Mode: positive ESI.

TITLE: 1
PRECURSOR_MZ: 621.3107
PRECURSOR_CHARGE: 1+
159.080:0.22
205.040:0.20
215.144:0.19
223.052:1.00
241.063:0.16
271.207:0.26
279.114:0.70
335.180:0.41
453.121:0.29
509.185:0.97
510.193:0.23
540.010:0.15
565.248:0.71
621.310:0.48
Ion C33H51O7P2+, likely [M+H]+ of C33H50O7P2; structure open. (p = 0.92). Eluted at 492 s.
Peak assignments: 159.080 C11H11O+; 223.052 C11H12O3P+; 279.114 C15H20O3P+; 335.180 C26H23+; 453.121 C21H27O7P2+; 509.185 C25H35O7P2+; 510.193 C25H36O7P2+•; 565.248 C29H43O7P2+ loss of C4H8; 621.310 precursor
Chance of each structure for C33H50O7P2 [M+H]+: CC(C)(C)c1ccc(OP2OCC3(CO2)COP(=O)(Oc2ccc(C(C)(C)C)cc2C(C)(C)C)OC3)c(C(C)(C)C)c1, p=0.11; other, p=0.89

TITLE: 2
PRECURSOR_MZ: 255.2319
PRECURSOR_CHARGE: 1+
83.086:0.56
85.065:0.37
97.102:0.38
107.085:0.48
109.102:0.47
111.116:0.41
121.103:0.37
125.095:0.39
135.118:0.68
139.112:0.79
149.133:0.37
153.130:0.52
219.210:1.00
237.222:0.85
Composition C16H31O2+; not identified further. (p = 1.00). Eluted at 402 s.
Peak assignments: 83.086 C6H11+; 85.065 C5H9O+; 107.085 C8H11+; 109.102 C8H13+; 111.116 C8H15+; 139.112 C9H15O+; 219.210 C16H27+ loss of 2 H2O; 237.222 C16H29O+ loss of H2O

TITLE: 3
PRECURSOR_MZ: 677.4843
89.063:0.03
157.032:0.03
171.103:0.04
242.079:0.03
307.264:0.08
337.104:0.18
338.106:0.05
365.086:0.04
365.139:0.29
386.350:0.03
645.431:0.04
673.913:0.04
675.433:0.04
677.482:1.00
Unassigned. Eluted at 410 s.

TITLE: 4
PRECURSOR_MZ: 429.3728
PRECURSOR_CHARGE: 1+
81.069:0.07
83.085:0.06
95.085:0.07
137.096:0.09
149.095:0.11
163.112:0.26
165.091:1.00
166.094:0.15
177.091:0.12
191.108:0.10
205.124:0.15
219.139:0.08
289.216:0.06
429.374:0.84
Composition C29H49O2+; not identified further. Class: Prenol lipids. (p = 0.98). Eluted at 551 s.
Peak assignments: 83.085 C6H11+; 95.085 C7H11+; 137.096 C9H13O+; 149.095 C10H13O+; 163.112 C11H15O+; 165.091 C10H13O2+; 177.091 C11H13O2+; 289.216 C19H29O2+
Chance of each structure for C29H48O2 [M+H]+: Cc1c(C)c2c(c(C)c1O)CCC(C)(C=CCC(C)CCCC(C)CCCC(C)C)O2, p=0.26; other, p=0.74

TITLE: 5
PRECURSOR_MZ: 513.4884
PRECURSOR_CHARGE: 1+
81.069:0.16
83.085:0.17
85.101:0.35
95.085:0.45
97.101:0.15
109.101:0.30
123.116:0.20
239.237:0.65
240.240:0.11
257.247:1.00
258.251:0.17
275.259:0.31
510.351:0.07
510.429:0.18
Composition C32H65O4+; not identified further. (p = 1.00). Eluted at 435 s.
Peak assignments: 81.069 C6H9+; 83.085 C6H11+; 85.101 C6H13+; 95.085 C7H11+; 97.101 C7H13+; 109.101 C8H13+; 239.237 C16H31O+; 257.247 C16H33O2+

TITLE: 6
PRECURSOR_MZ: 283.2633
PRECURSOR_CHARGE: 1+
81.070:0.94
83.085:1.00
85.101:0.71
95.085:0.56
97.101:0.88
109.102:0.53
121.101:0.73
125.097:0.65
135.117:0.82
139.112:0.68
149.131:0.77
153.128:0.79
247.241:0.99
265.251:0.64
Composition C18H35O2+; not identified further. (p = 1.00). Eluted at 442 s.
Peak assignments: 81.070 C6H9+; 83.085 C6H11+; 85.101 C6H13+; 95.085 C7H11+; 97.101 C7H13+; 109.102 C8H13+; 121.101 C9H13+; 125.097 C8H13O+; 135.117 C10H15+; 139.112 C9H15O+; 149.131 C11H17+; 247.241 C18H31+ loss of 2 H2O

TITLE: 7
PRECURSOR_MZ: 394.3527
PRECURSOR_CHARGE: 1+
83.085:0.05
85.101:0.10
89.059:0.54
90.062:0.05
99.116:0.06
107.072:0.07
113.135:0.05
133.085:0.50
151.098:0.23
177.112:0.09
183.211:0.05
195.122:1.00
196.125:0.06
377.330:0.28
Ion C21H48NO5+, likely [M+NH4]+ of C21H44O5; structure open. Class: Organooxygen compounds. (p = 0.94). Eluted at 385 s.
Peak assignments: 83.085 C6H11+; 85.101 C6H13+; 99.116 C7H15+; 183.211 C13H27+; 195.122 C8H19O5+
Chance of each structure for C21H44O5 [M+NH4]+: 2-[2-[2-(2-tridecoxyethoxy)ethoxy]ethoxy]ethanol, CCCCCCCCCCCCCOCCOCCOCCOCCO, p=0.30; 2-[2-[2-[2-(11-methyldodecoxy)ethoxy]ethoxy]ethoxy]ethanol, CC(C)CCCCCCCCCCOCCOCCOCCOCCO, p=0.05; other, p=0.65

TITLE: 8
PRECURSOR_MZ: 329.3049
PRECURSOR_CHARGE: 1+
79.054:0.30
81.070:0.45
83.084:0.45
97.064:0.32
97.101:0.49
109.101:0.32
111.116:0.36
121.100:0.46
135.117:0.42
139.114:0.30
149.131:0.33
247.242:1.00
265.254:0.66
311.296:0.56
Ion C20H41O3+, likely [M+H]+ of C20H40O3; structure open. Class: Fatty Acyls. (p = 0.95). Eluted at 438 s.
Peak assignments: 79.054 C6H7+; 81.070 C6H9+; 83.084 C6H11+; 97.064 C6H9O+; 97.101 C7H13+; 109.101 C8H13+; 111.116 C8H15+; 121.100 C9H13+; 135.117 C10H15+; 149.131 C11H17+; 247.242 C18H31+ loss of C2H10O3
Chance of each structure for C20H40O3 [M+H]+: ethyl 12-hydroxyoctadecanoate, CCCCCCC(O)CCCCCCCCCCC(=O)OCC, p=0.06; ethyl 10-hydroxyoctadecanoate, CCCCCCCCC(O)CCCCCCCCC(=O)OCC, p=0.06; ethyl 9-hydroxyoctadecanoate, CCCCCCCCCC(O)CCCCCCCC(=O)OCC, p=0.04; ethyl 7-hydroxyoctadecanoate, CCCCCCCCCCCC(O)CCCCCC(=O)OCC, p=0.03; other, p=0.81

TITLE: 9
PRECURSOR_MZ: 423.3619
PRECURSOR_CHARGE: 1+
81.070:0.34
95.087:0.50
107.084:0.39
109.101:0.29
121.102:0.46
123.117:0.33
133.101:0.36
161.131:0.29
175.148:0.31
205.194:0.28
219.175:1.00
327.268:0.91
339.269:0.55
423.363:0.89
Composition C30H47O+; not identified further. (p = 1.00). Eluted at 489 s.
Peak assignments: 81.070 C6H9+; 109.101 C8H13+; 121.102 C9H13+; 123.117 C9H15+; 133.101 C10H13+; 161.131 C12H17+; 175.148 C13H19+; 205.194 C15H25+; 219.175 C15H23O+; 327.268 C23H35O+ loss of C7H12; 423.363 precursor

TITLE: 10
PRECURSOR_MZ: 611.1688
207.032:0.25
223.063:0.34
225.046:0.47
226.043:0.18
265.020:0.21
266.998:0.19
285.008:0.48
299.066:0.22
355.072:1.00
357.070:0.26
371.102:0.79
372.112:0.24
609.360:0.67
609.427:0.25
Unknown. Eluted at 478 s.

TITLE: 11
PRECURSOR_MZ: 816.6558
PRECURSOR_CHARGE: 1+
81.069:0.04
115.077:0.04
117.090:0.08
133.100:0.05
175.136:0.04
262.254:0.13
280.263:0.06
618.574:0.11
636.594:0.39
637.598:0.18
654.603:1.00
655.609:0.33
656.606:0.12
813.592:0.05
Lipid HexCer 40:1;O4 (C46H89NO10, [M+H]+); chains and positions are not fixed. (p = 0.91). Eluted at 585 s.
Peak assignments: 81.069 C6H9+; 117.090 C6H13O2+; 133.100 C10H13+; 280.263 C18H34NO+; 618.574 C44H74O+•; 654.603 C40H80NO5+

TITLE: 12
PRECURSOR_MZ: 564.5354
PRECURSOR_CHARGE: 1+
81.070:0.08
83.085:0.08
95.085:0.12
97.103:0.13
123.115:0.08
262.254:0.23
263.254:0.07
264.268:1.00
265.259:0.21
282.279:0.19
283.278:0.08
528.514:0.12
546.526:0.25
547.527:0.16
ceramide; Cer 18:1;O2/18:1; C36H69NO3; [M+H]+. Eluted at 598 s.
Peak assignments: 81.070 C6H9+; 83.085 C6H11+; 95.085 C7H11+; 264.268 C18H34N+; 282.279 C18H36NO+; 528.514 C36H66NO+ loss of 2 H2O

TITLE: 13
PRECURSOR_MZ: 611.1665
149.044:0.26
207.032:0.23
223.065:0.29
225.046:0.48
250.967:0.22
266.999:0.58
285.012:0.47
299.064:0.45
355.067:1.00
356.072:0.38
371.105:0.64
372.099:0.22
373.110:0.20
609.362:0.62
Not annotated. Eluted at 477 s.

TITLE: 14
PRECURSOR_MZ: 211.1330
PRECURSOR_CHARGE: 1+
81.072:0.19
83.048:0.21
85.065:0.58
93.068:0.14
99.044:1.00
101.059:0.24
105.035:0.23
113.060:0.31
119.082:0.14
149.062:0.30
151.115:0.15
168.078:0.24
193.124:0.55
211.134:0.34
Composition C12H19O3+; not identified further. (p = 0.99). Eluted at 519 s.
Peak assignments: 83.048 C5H7O+; 85.065 C5H9O+; 99.044 C5H7O2+; 101.059 C5H9O2+; 113.060 C6H9O2+ loss of C6H10O; 168.078 C9H12O3+•; 211.134 precursor

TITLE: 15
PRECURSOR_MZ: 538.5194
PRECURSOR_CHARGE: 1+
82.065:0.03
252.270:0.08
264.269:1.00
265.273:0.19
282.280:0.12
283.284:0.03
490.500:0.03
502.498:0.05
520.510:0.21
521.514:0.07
ceramide; Cer 18:1;O2/16:0; C34H67NO3; [M+H]+. Eluted at 591 s.
Peak assignments: 502.498 C34H64NO+ loss of 2 H2O

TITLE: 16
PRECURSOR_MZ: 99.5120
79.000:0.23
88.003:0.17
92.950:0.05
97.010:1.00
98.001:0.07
No confident match or formula. Eluted at 490 s.

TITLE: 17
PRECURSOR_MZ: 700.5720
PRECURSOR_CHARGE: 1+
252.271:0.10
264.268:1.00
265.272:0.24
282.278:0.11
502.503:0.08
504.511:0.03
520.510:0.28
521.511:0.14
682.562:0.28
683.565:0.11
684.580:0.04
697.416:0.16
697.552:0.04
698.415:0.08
Fragments are those of a hexosylceramide. Mass fits HexCer 18:1;O2/16:0, C40H77NO8, as [M+H]+. Eluted at 531 s.
Peak assignments: 264.268 C18H34N+; 282.278 C18H36NO+; 682.562 C40H76NO7+ loss of H2O

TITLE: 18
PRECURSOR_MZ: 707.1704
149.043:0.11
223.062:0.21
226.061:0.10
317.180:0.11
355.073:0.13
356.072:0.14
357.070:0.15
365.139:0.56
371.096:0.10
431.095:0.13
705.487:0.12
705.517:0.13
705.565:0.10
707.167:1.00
Unknown. Eluted at 511 s.

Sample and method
Source: Homo sapiens
Mass spectrometer: maXis
Study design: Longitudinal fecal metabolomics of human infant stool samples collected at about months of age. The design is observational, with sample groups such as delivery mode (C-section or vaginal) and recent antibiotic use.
Sample metadata: material: stool; treatment: antibiotic use within <6 months; clinical group: vaginal birth; extract: 90% EtOH
Dataset: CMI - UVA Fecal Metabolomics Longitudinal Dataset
Tags: CMI, GNPS, Fecal, Metabolomics
Accession: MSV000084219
